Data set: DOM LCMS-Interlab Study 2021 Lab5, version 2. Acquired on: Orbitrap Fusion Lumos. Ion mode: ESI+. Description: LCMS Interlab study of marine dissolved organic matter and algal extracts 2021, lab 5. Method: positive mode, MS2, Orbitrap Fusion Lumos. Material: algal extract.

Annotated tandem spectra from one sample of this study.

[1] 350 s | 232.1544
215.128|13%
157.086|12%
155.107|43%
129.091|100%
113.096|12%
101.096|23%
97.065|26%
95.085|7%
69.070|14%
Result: The ion is C11H22NO4+. Estimated probability 1.00.
Peak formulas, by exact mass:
- 69.070 C5H9+
- 95.085 C7H11+
- 97.065 C6H9O+
- 101.096 C6H13O+
- 113.096 C7H13O+
- 129.091 C7H13O2+
- 155.107 C9H15O2+ (loss of C2H7NO2)
- 157.086 C8H13O3+ (loss of C3H9NO)
- 215.128 C11H19O4+ (loss of NH3)

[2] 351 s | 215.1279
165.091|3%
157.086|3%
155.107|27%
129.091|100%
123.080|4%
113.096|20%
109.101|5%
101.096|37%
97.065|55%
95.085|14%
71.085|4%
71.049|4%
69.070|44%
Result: The ion is C11H19O4+. Estimated probability 0.99.
Peak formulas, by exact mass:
- 69.070 C5H9+
- 71.049 C4H7O+
- 71.085 C5H11+
- 95.085 C7H11+
- 97.065 C6H9O+
- 101.096 C6H13O+
- 109.101 C8H13+
- 113.096 C7H13O+
- 123.080 C8H11O+ (loss of C3H8O3)
- 129.091 C7H13O2+ (loss of C4H6O2)
- 155.107 C9H15O2+ (loss of C2H4O2)

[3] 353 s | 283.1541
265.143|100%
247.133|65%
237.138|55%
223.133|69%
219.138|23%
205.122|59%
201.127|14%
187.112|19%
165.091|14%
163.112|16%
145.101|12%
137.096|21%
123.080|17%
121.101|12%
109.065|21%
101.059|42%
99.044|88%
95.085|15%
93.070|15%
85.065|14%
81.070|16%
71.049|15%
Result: The ion is C15H23O5+. Estimated probability 1.00.
Peak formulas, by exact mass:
- 71.049 C4H7O+
- 81.070 C6H9+
- 85.065 C5H9O+
- 93.070 C7H9+
- 95.085 C7H11+
- 99.044 C5H7O2+
- 101.059 C5H9O2+
- 109.065 C7H9O+
- 121.101 C9H13+
- 123.080 C8H11O+
- 137.096 C9H13O+
- 145.101 C11H13+
- 163.112 C11H15O+
- 165.091 C10H13O2+
- 187.112 C13H15O+ (loss of C2H8O4)
- 201.127 C14H17O+ (loss of CH6O4)
- 205.122 C13H17O2+ (loss of C2H6O3)
- 219.138 C14H19O2+ (loss of CH2O2 + H2O)
- 223.133 C13H19O3+ (loss of C2H4O2)
- 247.133 C15H19O3+ (loss of 2 H2O)
- 265.143 C15H21O4+ (loss of H2O)

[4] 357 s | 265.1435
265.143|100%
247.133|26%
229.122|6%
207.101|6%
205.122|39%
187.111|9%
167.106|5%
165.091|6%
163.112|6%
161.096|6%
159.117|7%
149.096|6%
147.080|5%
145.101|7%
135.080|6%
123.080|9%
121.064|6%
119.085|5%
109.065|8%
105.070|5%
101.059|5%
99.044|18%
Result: The ion is C15H21O4+. Estimated probability 1.00.
Peak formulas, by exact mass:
- 99.044 C5H7O2+
- 101.059 C5H9O2+
- 105.070 C8H9+
- 109.065 C7H9O+
- 119.085 C9H11+
- 121.064 C8H9O+
- 123.080 C8H11O+
- 135.080 C9H11O+
- 145.101 C11H13+
- 147.080 C10H11O+
- 149.096 C10H13O+
- 159.117 C12H15+
- 161.096 C11H13O+
- 163.112 C11H15O+
- 165.091 C10H13O2+
- 167.106 C10H15O2+ (loss of C5H6O2)
- 187.111 C13H15O+ (loss of C2H6O3)
- 205.122 C13H17O2+ (loss of C2H4O2)
- 207.101 C12H15O3+ (loss of C3H6O)
- 229.122 C15H17O2+ (loss of 2 H2O)
- 247.133 C15H19O3+ (loss of H2O)
- 265.143 C15H21O4+ (precursor)

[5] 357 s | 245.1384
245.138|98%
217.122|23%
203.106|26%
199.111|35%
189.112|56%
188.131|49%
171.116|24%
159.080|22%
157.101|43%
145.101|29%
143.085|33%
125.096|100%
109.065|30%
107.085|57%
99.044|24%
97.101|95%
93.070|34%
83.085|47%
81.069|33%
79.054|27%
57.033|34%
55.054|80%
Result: The ion is C12H21O5+. Estimated probability 0.99.
Peak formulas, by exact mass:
- 55.054 C4H7+
- 57.033 C3H5O+
- 79.054 C6H7+
- 81.069 C6H9+
- 83.085 C6H11+
- 93.070 C7H9+
- 97.101 C7H13+
- 99.044 C5H7O2+
- 107.085 C8H11+
- 109.065 C7H9O+
- 125.096 C8H13O+
- 143.085 C11H11+
- 145.101 C11H13+
- 159.080 C11H11O+ (loss of CH10O4)
- 189.112 C9H17O4+ (loss of C3H4O)
- 245.138 C12H21O5+ (precursor)

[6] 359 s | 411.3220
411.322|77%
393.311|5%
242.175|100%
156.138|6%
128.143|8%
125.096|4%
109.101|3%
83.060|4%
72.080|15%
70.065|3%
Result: Ion formula probably C23H43N2O4+. Estimated probability 0.79.
Peak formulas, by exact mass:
- 72.080 C4H10N+
- 125.096 C8H13O+
- 128.143 C8H18N+
- 156.138 C9H18NO+
- 242.175 C13H24NO3+
- 393.311 C23H41N2O3+ (loss of H2O)
- 411.322 C23H43N2O4+ (precursor)

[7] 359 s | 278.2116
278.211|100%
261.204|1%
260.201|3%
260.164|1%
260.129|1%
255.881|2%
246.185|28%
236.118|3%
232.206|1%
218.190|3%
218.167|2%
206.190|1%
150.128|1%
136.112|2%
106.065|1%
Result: Ion C17H28NO2+, likely [M+H]+ of C17H27NO2; structure open. Estimated probability 0.86.
Peak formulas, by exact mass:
- 106.065 C7H8N+
- 136.112 C9H14N+
- 218.190 C15H24N+ (loss of C2H4O2)
- 232.206 C16H26N+ (loss of CH2O2)
- 246.185 C16H24NO+ (loss of CH4O)
- 260.201 C17H26NO+ (loss of H2O)
- 278.211 C17H28NO2+ (precursor)

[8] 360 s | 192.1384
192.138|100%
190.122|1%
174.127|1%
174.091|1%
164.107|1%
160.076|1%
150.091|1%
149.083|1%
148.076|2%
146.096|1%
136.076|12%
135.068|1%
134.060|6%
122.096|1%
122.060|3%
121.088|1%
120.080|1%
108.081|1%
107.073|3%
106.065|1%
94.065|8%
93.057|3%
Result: Ion C12H18NO+, likely [M+H]+ of C12H17NO; structure open. Estimated probability 0.76.
Peak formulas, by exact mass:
- 93.057 C6H7N+•
- 94.065 C6H8N+ (loss of C6H10O)
- 106.065 C7H8N+ (loss of C5H10O)
- 107.073 C7H9N+•
- 108.081 C7H10N+ (loss of C5H8O)
- 120.080 C8H10N+ (loss of C4H8O)
- 122.060 C7H8NO+ (loss of C5H10)
- 122.096 C8H12N+ (loss of C4H6O)
- 134.060 C8H8NO+ (loss of C4H10)
- 136.076 C8H10NO+ (loss of C4H8)
- 146.096 C10H12N+ (loss of C2H6O)
- 148.076 C9H10NO+ (loss of C3H8)
- 149.083 C9H11NO+•
- 150.091 C9H12NO+ (loss of C3H6)
- 164.107 C10H14NO+ (loss of C2H4)
- 174.127 C12H16N+ (loss of H2O)
- 192.138 C12H18NO+ (precursor)

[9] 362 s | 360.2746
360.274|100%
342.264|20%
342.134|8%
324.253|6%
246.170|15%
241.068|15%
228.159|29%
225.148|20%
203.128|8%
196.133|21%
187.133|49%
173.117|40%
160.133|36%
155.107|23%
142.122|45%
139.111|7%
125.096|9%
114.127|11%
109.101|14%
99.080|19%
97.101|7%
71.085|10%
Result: Ion C19H38NO5+, likely [M+H]+ of C19H37NO5; structure open. Estimated probability 0.87.
Peak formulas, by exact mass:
- 71.085 C5H11+
- 97.101 C7H13+
- 99.080 C6H11O+
- 109.101 C8H13+
- 114.127 C7H16N+
- 125.096 C8H13O+
- 139.111 C9H15O+
- 142.122 C8H16NO+
- 155.107 C9H15O2+
- 160.133 C8H18NO2+
- 173.117 C9H17O3+
- 187.133 C10H19O3+
- 196.133 C11H18NO2+
- 203.128 C10H19O4+
- 228.159 C12H22NO3+
- 246.170 C12H24NO4+
- 324.253 C19H34NO3+ (loss of 2 H2O)
- 342.264 C19H36NO4+ (loss of H2O)
- 360.274 C19H38NO5+ (precursor)

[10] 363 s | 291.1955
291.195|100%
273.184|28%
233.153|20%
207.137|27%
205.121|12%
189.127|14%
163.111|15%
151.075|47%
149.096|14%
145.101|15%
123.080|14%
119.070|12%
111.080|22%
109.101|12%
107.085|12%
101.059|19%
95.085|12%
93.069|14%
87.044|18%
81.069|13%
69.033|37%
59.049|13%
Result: The ion is C18H27O3+. Estimated probability 1.00.
Peak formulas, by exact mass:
- 59.049 C3H7O+
- 69.033 C4H5O+
- 81.069 C6H9+
- 87.044 C4H7O2+
- 93.069 C7H9+
- 95.085 C7H11+
- 101.059 C5H9O2+
- 107.085 C8H11+
- 109.101 C8H13+
- 111.080 C7H11O+
- 119.070 C5H11O3+
- 123.080 C8H11O+
- 145.101 C11H13+
- 149.096 C10H13O+
- 151.075 C9H11O2+
- 163.111 C11H15O+
- 189.127 C13H17O+
- 205.121 C13H17O2+ (loss of C5H10O)
- 207.137 C13H19O2+ (loss of C5H8O)
- 233.153 C15H21O2+ (loss of C3H6O)
- 273.184 C18H25O2+ (loss of H2O)
- 291.195 C18H27O3+ (precursor)

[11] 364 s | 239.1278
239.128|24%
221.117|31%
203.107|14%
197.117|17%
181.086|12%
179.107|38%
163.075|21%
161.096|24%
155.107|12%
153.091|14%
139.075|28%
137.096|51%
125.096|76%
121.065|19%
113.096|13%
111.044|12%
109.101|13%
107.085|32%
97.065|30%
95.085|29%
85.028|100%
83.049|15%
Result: Ion C13H19O4+, likely [M+H]+ of C13H18O4; structure open. Estimated probability 0.96.
Peak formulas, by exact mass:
- 83.049 C5H7O+
- 85.028 C4H5O2+
- 95.085 C7H11+
- 97.065 C6H9O+
- 107.085 C8H11+
- 109.101 C8H13+
- 111.044 C6H7O2+
- 113.096 C7H13O+
- 121.065 C8H9O+
- 125.096 C8H13O+
- 137.096 C9H13O+
- 139.075 C8H11O2+
- 153.091 C9H13O2+ (loss of C4H6O2)
- 155.107 C9H15O2+ (loss of C4H4O2)
- 161.096 C11H13O+ (loss of C2H6O3)
- 163.075 C10H11O2+ (loss of C3H8O2)
- 179.107 C11H15O2+ (loss of C2H4O2)
- 181.086 C10H13O3+ (loss of C3H6O)
- 197.117 C11H17O3+ (loss of C2H2O)
- 203.107 C13H15O2+ (loss of 2 H2O)
- 221.117 C13H17O3+ (loss of H2O)
- 239.128 C13H19O4+ (precursor)

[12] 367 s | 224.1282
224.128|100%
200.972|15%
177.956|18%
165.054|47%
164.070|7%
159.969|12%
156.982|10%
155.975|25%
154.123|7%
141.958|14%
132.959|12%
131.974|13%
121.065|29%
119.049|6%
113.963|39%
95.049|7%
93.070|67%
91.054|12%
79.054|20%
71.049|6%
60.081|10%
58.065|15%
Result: The ion is C12H18NO3+. Estimated probability 1.00.
Peak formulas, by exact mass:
- 58.065 C3H8N+
- 60.081 C3H10N+
- 71.049 C4H7O+
- 79.054 C6H7+
- 91.054 C7H7+
- 93.070 C7H9+
- 95.049 C6H7O+
- 119.049 C8H7O+
- 121.065 C8H9O+
- 154.123 C9H16NO+ (loss of C3H2O2)
- 164.070 C9H10NO2+ (loss of C3H8O)
- 165.054 C9H9O3+ (loss of C3H9N)
- 224.128 C12H18NO3+ (precursor)

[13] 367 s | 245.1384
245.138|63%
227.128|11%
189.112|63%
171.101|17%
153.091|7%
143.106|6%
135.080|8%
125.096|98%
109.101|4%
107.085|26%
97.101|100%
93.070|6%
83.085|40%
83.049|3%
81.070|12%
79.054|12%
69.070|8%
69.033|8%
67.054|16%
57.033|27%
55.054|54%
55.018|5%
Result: The ion is C12H21O5+. Estimated probability 1.00.
Peak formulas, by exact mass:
- 55.018 C3H3O+
- 55.054 C4H7+
- 57.033 C3H5O+
- 67.054 C5H7+
- 69.033 C4H5O+
- 69.070 C5H9+
- 79.054 C6H7+
- 81.070 C6H9+
- 83.085 C6H11+
- 93.070 C7H9+
- 97.101 C7H13+
- 107.085 C8H11+
- 109.101 C8H13+
- 125.096 C8H13O+
- 135.080 C9H11O+
- 143.106 C8H15O2+
- 153.091 C9H13O2+ (loss of C3H8O3)
- 171.101 C9H15O3+ (loss of C3H6O2)
- 189.112 C9H17O4+ (loss of C3H4O)
- 227.128 C12H19O4+ (loss of H2O)
- 245.138 C12H21O5+ (precursor)

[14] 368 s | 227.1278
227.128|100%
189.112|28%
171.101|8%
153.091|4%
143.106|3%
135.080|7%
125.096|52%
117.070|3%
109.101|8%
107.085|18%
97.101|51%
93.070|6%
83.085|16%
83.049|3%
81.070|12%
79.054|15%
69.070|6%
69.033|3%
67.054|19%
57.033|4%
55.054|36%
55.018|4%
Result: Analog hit: Azelaic acid | O=C(O)CCCCCCCC(=O)O | [M+H-H2O]+ | delta +56.0262 | +C3H4O. Ion formula C12H19O4+. The link is tentative.
Peak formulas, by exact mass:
- 55.018 C3H3O+
- 55.054 C4H7+
- 57.033 C3H5O+
- 67.054 C5H7+
- 69.033 C4H5O+
- 69.070 C5H9+
- 79.054 C6H7+
- 81.070 C6H9+
- 83.049 C5H7O+
- 83.085 C6H11+
- 93.070 C7H9+
- 97.101 C7H13+
- 107.085 C8H11+
- 125.096 C8H13O+
- 135.080 C9H11O+ (loss of C3H8O3)
- 171.101 C9H15O3+ (loss of C3H4O)
- 227.128 C12H19O4+ (precursor)

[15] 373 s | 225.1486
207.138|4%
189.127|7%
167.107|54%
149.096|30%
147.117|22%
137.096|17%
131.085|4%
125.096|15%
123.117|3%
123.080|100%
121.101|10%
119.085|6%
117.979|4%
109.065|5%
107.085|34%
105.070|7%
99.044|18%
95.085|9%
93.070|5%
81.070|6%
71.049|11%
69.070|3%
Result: The ion is C13H21O3+. Estimated probability 1.00.
Peak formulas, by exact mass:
- 71.049 C4H7O+
- 81.070 C6H9+
- 93.070 C7H9+
- 95.085 C7H11+
- 99.044 C5H7O2+
- 105.070 C8H9+
- 107.085 C8H11+
- 109.065 C7H9O+
- 119.085 C9H11+
- 121.101 C9H13+
- 123.080 C8H11O+
- 125.096 C8H13O+
- 137.096 C9H13O+ (loss of C4H8O2)
- 147.117 C11H15+ (loss of C2H6O3)
- 149.096 C10H13O+ (loss of C3H8O2)
- 167.107 C10H15O2+ (loss of C3H6O)
- 189.127 C13H17O+ (loss of 2 H2O)

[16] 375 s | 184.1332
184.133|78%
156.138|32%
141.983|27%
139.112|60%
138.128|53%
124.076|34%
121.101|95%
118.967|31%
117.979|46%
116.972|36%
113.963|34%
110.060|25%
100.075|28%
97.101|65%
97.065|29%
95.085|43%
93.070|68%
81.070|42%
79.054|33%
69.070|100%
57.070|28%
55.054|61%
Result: The ion is C10H18NO2+. Estimated probability 1.00.
Peak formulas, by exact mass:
- 55.054 C4H7+
- 57.070 C4H9+
- 69.070 C5H9+
- 79.054 C6H7+
- 81.070 C6H9+
- 93.070 C7H9+ (loss of C3H9NO2)
- 95.085 C7H11+ (loss of C3H7NO2)
- 97.065 C6H9O+ (loss of C4H9NO)
- 97.101 C7H13+ (loss of C3H5NO2)
- 100.075 C5H10NO+ (loss of C5H8O)
- 110.060 C6H8NO+ (loss of C4H10O)
- 121.101 C9H13+ (loss of CH5NO2)
- 124.076 C7H10NO+ (loss of C3H8O)
- 138.128 C9H16N+ (loss of CH2O2)
- 139.112 C9H15O+ (loss of CH3NO)
- 156.138 C9H18NO+ (loss of CO)
- 184.133 C10H18NO2+ (precursor)

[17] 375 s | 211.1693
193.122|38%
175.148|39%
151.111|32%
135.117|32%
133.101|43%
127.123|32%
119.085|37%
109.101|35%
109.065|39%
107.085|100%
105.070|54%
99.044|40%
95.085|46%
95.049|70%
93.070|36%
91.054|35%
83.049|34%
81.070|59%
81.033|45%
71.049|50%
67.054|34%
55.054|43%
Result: Ion C13H23O2+, likely [M+H]+ of C13H22O2; structure open. Estimated probability 0.92.
Peak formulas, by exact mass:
- 55.054 C4H7+
- 67.054 C5H7+
- 71.049 C4H7O+
- 81.033 C5H5O+
- 81.070 C6H9+
- 83.049 C5H7O+
- 91.054 C7H7+
- 93.070 C7H9+
- 95.049 C6H7O+
- 95.085 C7H11+
- 99.044 C5H7O2+
- 105.070 C8H9+
- 107.085 C8H11+
- 109.065 C7H9O+
- 109.101 C8H13+
- 133.101 C10H13+ (loss of C3H10O2)
- 135.117 C10H15+ (loss of C3H8O2)
- 151.111 C10H15O+ (loss of C3H8O)
- 175.148 C13H19+ (loss of 2 H2O)

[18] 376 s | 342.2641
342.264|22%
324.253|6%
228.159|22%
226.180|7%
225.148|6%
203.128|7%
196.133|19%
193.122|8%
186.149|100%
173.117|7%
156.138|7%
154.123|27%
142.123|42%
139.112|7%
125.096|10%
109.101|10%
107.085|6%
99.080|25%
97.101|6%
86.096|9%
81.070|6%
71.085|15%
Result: The ion is C19H36NO4+. Estimated probability 0.94.
Peak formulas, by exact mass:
- 71.085 C5H11+
- 81.070 C6H9+
- 86.096 C5H12N+
- 97.101 C7H13+
- 99.080 C6H11O+
- 107.085 C8H11+
- 109.101 C8H13+
- 125.096 C8H13O+
- 139.112 C9H15O+
- 142.123 C8H16NO+
- 154.123 C9H16NO+
- 156.138 C9H18NO+
- 173.117 C9H17O3+
- 186.149 C10H20NO2+
- 196.133 C11H18NO2+
- 203.128 C10H19O4+
- 225.148 C13H21O3+
- 226.180 C13H24NO2+
- 228.159 C12H22NO3+
- 324.253 C19H34NO3+ (loss of H2O)
- 342.264 C19H36NO4+ (precursor)

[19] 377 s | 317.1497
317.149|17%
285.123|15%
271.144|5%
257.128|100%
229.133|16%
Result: The ion is C17H21N2O4+. Estimated probability 0.99.
Peak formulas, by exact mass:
- 229.133 C14H17N2O+ (loss of C3H4O3)
- 257.128 C15H17N2O2+ (loss of C2H4O2)
- 271.144 C16H19N2O2+ (loss of CH2O2)
- 285.123 C16H17N2O3+ (loss of CH4O)
- 317.149 C17H21N2O4+ (precursor)

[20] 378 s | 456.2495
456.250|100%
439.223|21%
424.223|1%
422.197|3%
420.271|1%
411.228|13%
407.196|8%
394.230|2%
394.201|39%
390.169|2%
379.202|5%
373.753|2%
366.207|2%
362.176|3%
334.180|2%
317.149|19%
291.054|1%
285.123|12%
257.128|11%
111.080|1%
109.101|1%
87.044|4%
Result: The ion is C25H34N3O5+. Estimated probability 0.98.
Peak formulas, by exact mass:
- 87.044 C4H7O2+
- 257.128 C15H17N2O2+
- 285.123 C16H17N2O3+
- 317.149 C17H21N2O4+
- 334.180 C22H24NO2+
- 394.201 C24H28NO4+ (loss of CH6N2O)
- 407.196 C24H27N2O4+ (loss of CH7NO)
- 411.228 C24H31N2O4+ (loss of CH3NO)
- 439.223 C25H31N2O5+ (loss of NH3)
- 456.250 C25H34N3O5+ (precursor)
